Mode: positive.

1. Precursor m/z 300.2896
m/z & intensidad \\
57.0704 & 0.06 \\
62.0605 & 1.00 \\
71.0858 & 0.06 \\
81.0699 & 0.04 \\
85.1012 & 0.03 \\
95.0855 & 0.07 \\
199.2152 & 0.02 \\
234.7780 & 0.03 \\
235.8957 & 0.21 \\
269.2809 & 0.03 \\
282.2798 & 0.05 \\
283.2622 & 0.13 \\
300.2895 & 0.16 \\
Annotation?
C18H37NO2, seen as [M+H]+. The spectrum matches Palmitoylethanolamide, CCCCCCCCCCCCCCCC(=O)NCCO (MSI level 2). Chain, branch and double-bond positions are not determined. Compound class: Organic acids and derivatives / Carboximidic acids and derivatives. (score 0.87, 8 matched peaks). RT = 362 s.
Fragment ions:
m/z 300.2895 precursor
m/z 283.2622 C18H35O2+ (loss of NH3)
m/z 282.2798 C18H36NO+ (loss of H2O)
m/z 95.0855 C7H11+
m/z 85.1012 C6H13+
m/z 81.0699 C6H9+
m/z 71.0858 C5H11+
m/z 62.0605 C2H8NO+
m/z 57.0704 C4H9+

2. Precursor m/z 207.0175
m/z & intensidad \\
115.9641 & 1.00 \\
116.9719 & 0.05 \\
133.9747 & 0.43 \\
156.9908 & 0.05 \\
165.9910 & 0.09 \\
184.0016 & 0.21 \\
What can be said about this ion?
No annotation. RT = 374 s

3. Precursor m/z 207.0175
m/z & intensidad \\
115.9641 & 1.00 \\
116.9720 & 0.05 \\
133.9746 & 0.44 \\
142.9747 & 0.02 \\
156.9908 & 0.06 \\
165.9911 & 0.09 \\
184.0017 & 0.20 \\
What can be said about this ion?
No confident match or formula. RT = 420 s

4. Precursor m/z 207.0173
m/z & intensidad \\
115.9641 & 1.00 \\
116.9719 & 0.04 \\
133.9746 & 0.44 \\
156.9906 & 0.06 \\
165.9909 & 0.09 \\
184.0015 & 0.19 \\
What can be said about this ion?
Not annotated. RT = 390 s

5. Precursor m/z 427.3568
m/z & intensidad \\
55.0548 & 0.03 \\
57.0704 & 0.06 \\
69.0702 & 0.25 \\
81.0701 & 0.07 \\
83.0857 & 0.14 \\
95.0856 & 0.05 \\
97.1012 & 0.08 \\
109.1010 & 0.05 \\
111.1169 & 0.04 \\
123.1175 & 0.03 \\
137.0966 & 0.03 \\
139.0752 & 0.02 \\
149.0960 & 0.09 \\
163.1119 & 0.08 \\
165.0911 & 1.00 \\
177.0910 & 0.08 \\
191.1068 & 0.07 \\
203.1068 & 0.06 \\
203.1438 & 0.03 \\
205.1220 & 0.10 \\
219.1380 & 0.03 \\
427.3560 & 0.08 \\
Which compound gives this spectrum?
Ion formula C29H47O2+; adduct and structure open. Class: Prenol lipids. Confidence 0.99. RT = 398 s.
Fragment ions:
m/z 427.3560 precursor
m/z 205.1220 C13H17O2+
m/z 203.1068 C13H15O2+
m/z 191.1068 C12H15O2+
m/z 177.0910 C11H13O2+
m/z 165.0911 C10H13O2+
m/z 163.1119 C11H15O+
m/z 149.0960 C10H13O+
m/z 109.1010 C8H13+
m/z 97.1012 C7H13+
m/z 95.0856 C7H11+
m/z 83.0857 C6H11+
m/z 81.0701 C6H9+
m/z 69.0702 C5H9+
m/z 57.0704 C4H9+

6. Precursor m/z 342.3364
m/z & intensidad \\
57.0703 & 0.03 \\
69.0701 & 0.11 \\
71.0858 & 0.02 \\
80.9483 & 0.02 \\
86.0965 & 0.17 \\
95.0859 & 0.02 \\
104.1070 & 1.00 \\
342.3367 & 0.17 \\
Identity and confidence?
Likely formula C21H43NO2 ([M+H]+, ion C21H44NO2+). Confidence 0.95. RT = 392 s.
Fragment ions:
m/z 342.3367 precursor
m/z 104.1070 C5H14NO+
m/z 86.0965 C5H12N+
m/z 69.0701 C5H9+
Chance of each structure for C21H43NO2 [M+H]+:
N-[(2R)-1-hydroxy-3-methylbutan-2-yl]hexadecanamide, CCCCCCCCCCCCCCCC(=O)NC(CO)C(C)C (30%)
not listed (70%)

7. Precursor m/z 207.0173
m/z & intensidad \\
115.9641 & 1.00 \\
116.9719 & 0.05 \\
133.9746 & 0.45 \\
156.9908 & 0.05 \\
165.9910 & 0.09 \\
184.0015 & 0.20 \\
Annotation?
Unknown. RT = 405 s

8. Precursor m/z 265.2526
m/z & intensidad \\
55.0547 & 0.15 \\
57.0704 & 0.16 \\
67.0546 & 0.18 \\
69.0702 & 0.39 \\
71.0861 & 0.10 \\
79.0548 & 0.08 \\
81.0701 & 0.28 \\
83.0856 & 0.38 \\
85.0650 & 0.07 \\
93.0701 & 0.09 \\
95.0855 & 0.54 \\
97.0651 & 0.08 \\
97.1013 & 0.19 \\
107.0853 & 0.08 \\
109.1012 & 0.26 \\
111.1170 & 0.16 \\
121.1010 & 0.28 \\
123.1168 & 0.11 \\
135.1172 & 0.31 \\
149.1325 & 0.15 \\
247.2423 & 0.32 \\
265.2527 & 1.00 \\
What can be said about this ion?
Lipid FA 18:1 (C18H34O2, [M+H-H2O]+), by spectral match. Double-bond position and branching are not determined. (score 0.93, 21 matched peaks). RT = 386 s.
Fragment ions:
m/z 265.2527 precursor
m/z 247.2423 C18H31+ (loss of H2O)
m/z 149.1325 C11H17+ (loss of C7H16O)
m/z 135.1172 C10H15+ (loss of C8H18O)
m/z 123.1168 C9H15+ (loss of C9H18O)
m/z 121.1010 C9H13+ (loss of C9H20O)
m/z 111.1170 C8H15+ (loss of C10H18O)
m/z 109.1012 C8H13+ (loss of C10H20O)
m/z 107.0853 C8H11+ (loss of C10H22O)
m/z 97.1013 C7H13+ (loss of C11H20O)
m/z 97.0651 C6H9O+ (loss of C12H24)
m/z 95.0855 C7H11+ (loss of C11H22O)
m/z 93.0701 C7H9+ (loss of C11H24O)
m/z 85.0650 C5H9O+ (loss of C13H24)
m/z 83.0856 C6H11+ (loss of C12H22O)
m/z 81.0701 C6H9+ (loss of C12H24O)
m/z 79.0548 C6H7+ (loss of C12H26O)
m/z 71.0861 C5H11+ (loss of C13H22O)
m/z 69.0702 C5H9+ (loss of C13H24O)
m/z 67.0546 C5H7+ (loss of C13H26O)
m/z 57.0704 C4H9+
m/z 55.0547 C4H7+

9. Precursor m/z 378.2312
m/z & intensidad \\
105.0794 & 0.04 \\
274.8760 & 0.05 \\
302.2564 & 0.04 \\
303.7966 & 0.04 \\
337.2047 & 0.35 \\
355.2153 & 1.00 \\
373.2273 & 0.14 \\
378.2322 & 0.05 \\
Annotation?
Not annotated. RT = 358 s

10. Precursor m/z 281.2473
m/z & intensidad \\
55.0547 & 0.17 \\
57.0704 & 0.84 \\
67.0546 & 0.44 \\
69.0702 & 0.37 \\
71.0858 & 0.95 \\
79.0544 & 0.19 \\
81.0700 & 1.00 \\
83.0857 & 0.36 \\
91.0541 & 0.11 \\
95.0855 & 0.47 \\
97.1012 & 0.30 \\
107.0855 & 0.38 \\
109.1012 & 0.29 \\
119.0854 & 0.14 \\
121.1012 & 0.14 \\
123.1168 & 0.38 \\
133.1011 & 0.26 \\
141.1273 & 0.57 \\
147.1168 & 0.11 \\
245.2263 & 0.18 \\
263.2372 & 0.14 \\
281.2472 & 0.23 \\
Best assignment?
Ion formula C18H33O2+; adduct and structure open. Confidence 1.00. RT = 358 s.
Fragment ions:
m/z 281.2472 precursor
m/z 263.2372 C18H31O+ (loss of H2O)
m/z 245.2263 C18H29+ (loss of 2 H2O)
m/z 147.1168 C11H15+ (loss of C7H18O2)
m/z 141.1273 C9H17O+ (loss of C9H16O)
m/z 133.1011 C10H13+ (loss of C8H20O2)
m/z 123.1168 C9H15+ (loss of C9H18O2)
m/z 121.1012 C9H13+ (loss of C9H20O2)
m/z 119.0854 C9H11+ (loss of C9H22O2)
m/z 109.1012 C8H13+ (loss of C10H20O2)
m/z 107.0855 C8H11+ (loss of C10H22O2)
m/z 97.1012 C7H13+ (loss of C11H20O2)
m/z 95.0855 C7H11+ (loss of C11H22O2)
m/z 91.0541 C7H7+ (loss of C11H26O2)
m/z 83.0857 C6H11+ (loss of C12H22O2)
m/z 81.0700 C6H9+
m/z 79.0544 C6H7+
m/z 71.0858 C5H11+
m/z 69.0702 C5H9+
m/z 67.0546 C5H7+
m/z 57.0704 C4H9+
m/z 55.0547 C4H7+

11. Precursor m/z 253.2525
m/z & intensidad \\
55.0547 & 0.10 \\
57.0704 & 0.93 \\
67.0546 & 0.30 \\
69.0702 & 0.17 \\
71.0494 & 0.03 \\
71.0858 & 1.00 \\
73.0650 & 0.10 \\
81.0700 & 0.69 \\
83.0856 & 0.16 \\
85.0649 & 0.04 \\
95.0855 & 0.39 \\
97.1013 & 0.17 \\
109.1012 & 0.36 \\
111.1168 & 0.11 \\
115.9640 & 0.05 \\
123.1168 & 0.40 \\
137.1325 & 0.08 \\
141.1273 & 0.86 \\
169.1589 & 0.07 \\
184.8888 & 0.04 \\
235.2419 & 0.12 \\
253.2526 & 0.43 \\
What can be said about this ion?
Ion formula C17H33O+; adduct and structure open. Class: Fatty Acyls. Confidence 1.00. RT = 357 s.
Fragment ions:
m/z 253.2526 precursor
m/z 235.2419 C17H31+ (loss of H2O)
m/z 169.1589 C11H21O+ (loss of C6H12)
m/z 141.1273 C9H17O+ (loss of C8H16)
m/z 137.1325 C10H17+ (loss of C7H16O)
m/z 123.1168 C9H15+ (loss of C8H18O)
m/z 111.1168 C8H15+ (loss of C9H18O)
m/z 109.1012 C8H13+ (loss of C9H20O)
m/z 97.1013 C7H13+ (loss of C10H20O)
m/z 95.0855 C7H11+ (loss of C10H22O)
m/z 85.0649 C5H9O+ (loss of C12H24)
m/z 83.0856 C6H11+ (loss of C11H22O)
m/z 81.0700 C6H9+ (loss of C11H24O)
m/z 73.0650 C4H9O+ (loss of C13H24)
m/z 71.0858 C5H11+ (loss of C12H22O)
m/z 69.0702 C5H9+ (loss of C12H24O)
m/z 67.0546 C5H7+ (loss of C12H26O)
m/z 57.0704 C4H9+ (loss of C13H24O)
m/z 55.0547 C4H7+ (loss of C13H26O)

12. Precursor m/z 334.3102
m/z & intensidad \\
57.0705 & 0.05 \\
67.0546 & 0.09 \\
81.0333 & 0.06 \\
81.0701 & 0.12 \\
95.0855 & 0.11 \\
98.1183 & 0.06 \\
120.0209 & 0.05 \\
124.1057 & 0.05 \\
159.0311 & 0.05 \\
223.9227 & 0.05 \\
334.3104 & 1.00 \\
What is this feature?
Ion formula C22H40NO+; adduct and structure open. Confidence 0.97. RT = 413 s.
Fragment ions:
m/z 334.3104 precursor
m/z 95.0855 C7H11+
m/z 81.0701 C6H9+
m/z 81.0333 C5H5O+
m/z 67.0546 C5H7+
m/z 57.0705 C4H9+

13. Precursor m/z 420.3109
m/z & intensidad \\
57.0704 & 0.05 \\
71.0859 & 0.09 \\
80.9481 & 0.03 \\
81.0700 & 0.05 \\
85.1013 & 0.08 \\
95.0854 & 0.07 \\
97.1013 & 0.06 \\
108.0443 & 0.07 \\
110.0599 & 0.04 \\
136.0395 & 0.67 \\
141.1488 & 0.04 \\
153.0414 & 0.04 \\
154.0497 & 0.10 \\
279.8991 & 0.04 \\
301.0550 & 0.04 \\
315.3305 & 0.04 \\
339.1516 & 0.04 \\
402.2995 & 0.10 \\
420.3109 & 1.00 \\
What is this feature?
Ion formula C25H42NO4+; adduct and structure open. Confidence 1.00. RT = 425 s.
Fragment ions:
m/z 420.3109 precursor
m/z 402.2995 C25H40NO3+ (loss of H2O)
m/z 154.0497 C7H8NO3+
m/z 136.0395 C7H6NO2+
m/z 110.0599 C6H8NO+
m/z 108.0443 C6H6NO+
m/z 97.1013 C7H13+
m/z 95.0854 C7H11+
m/z 85.1013 C6H13+
m/z 81.0700 C6H9+
m/z 71.0859 C5H11+
m/z 57.0704 C4H9+

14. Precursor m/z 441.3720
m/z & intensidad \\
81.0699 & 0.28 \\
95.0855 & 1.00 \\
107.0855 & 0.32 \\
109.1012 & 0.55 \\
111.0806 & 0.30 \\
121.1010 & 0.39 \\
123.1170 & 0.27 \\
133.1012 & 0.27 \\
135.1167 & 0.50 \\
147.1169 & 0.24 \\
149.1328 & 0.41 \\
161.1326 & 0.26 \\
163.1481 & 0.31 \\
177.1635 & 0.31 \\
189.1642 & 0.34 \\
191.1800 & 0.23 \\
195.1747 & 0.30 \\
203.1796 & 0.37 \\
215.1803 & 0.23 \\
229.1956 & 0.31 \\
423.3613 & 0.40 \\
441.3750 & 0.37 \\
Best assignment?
Ion formula C30H49O2+; adduct and structure open. Class: Prenol lipids. Confidence 1.00. RT = 357 s.
Fragment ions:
m/z 441.3750 precursor
m/z 423.3613 C30H47O+ (loss of H2O)
m/z 229.1956 C17H25+
m/z 215.1803 C16H23+
m/z 203.1796 C15H23+
m/z 195.1747 C13H23O+
m/z 191.1800 C14H23+
m/z 189.1642 C14H21+
m/z 177.1635 C13H21+
m/z 163.1481 C12H19+
m/z 161.1326 C12H17+
m/z 149.1328 C11H17+
m/z 147.1169 C11H15+
m/z 135.1167 C10H15+
m/z 133.1012 C10H13+
m/z 123.1170 C9H15+
m/z 121.1010 C9H13+
m/z 111.0806 C7H11O+
m/z 109.1012 C8H13+
m/z 107.0855 C8H11+
m/z 95.0855 C7H11+
m/z 81.0699 C6H9+

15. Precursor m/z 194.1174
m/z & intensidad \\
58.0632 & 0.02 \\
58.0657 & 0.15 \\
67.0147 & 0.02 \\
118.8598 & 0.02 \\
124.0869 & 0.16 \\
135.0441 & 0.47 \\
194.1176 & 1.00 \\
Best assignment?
Likely formula C11H15NO2 ([M+H]+, ion C11H16NO2+). Confidence 0.92. RT = 431 s.
Fragment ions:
m/z 194.1176 precursor
m/z 135.0441 C8H7O2+ (loss of C3H9N)
m/z 58.0657 C3H8N+ (loss of C8H8O2)
Chance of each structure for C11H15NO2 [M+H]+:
pentyl pyridine-4-carboxylate, CCCCCOC(=O)c1ccncc1 (11%)
not listed (89%)

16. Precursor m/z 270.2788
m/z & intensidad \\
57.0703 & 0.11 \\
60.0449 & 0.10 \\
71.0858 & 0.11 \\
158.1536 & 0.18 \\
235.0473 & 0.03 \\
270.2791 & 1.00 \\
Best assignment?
Likely formula C17H35NO ([M+H]+, ion C17H36NO+). Confidence 0.86. RT = 390 s.
Fragment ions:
m/z 270.2791 precursor
m/z 158.1536 C9H20NO+ (loss of C8H16)
m/z 71.0858 C5H11+ (loss of C12H25NO)
m/z 60.0449 C2H6NO+
m/z 57.0703 C4H9+
Chance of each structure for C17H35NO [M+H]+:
7-methyl-N-octyloctanamide, CCCCCCCCNC(=O)CCCCCC(C)C (12%)
Capsi-amide, CC(=O)NCCCCCCCCCCCCC(C)C (6%)
not listed (82%)

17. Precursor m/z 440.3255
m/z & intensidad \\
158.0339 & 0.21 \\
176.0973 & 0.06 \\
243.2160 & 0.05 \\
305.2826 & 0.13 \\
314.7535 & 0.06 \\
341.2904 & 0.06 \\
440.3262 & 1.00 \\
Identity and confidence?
Unassigned. RT = 404 s

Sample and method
Sample origin: Homo sapiens
Mass spectrometer: Q Exactive
Treatment: Rox diet
Clinical group: rheumatoid arthritis
Material: feces
Time: 14 days before diet
Study: Pilot Data - Human Rheumatoid arthritis
MassIVE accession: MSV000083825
